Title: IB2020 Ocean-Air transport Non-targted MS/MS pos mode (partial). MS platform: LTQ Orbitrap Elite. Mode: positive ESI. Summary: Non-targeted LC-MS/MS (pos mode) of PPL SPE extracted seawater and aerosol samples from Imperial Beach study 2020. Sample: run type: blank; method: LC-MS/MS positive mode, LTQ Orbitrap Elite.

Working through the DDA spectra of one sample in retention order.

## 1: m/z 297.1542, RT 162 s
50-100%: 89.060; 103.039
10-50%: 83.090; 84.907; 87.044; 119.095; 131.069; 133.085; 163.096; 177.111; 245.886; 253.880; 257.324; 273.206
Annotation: Composition C12H25O8+; not identified further.
Peaks: 177.111: C8H17O4+; 163.096: C7H15O4+; 133.085: C6H13O3+; 131.069: C6H11O3+; 103.039: C4H7O3+; 89.060: C4H9O2+; 87.044: C4H7O2+

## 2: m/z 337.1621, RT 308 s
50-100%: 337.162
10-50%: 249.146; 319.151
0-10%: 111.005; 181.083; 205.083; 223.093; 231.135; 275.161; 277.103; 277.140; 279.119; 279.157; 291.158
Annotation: C16H26NaO6+; most likely C16H26O6 as [M+Na]+. No structure assigned.
Peaks: 337.162: C16H26NaO6+ (precursor); 319.151: C16H24NaO5+; 279.119: C13H20NaO5+; 277.140: C14H22NaO4+; 277.103: C13H18NaO5+; 275.161: C15H24NaO3+; 249.146: C13H22NaO3+; 231.135: C13H20NaO2+; 223.093: C10H16NaO4+; 205.083: C10H14NaO3+; 181.083: C8H14NaO3+; 111.005: C3H4NaO3+

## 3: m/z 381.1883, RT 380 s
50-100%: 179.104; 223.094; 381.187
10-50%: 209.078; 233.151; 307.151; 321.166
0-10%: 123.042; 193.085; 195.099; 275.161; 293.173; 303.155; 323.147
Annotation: C18H30NaO7+; most likely C18H30O7 as [M+Na]+. No structure assigned.
Peaks: 381.187: C18H30NaO7+ (precursor); 321.166: C16H26NaO5+; 307.151: C15H24NaO5+; 303.155: C16H24NaO4+; 293.173: C17H25O4+; 275.161: C15H24NaO3+; 233.151: C13H22NaO2+; 223.094: C10H16NaO4+; 209.078: C9H14NaO4+; 195.099: C9H16NaO3+; 179.104: C9H16NaO2+; 123.042: C5H8NaO2+
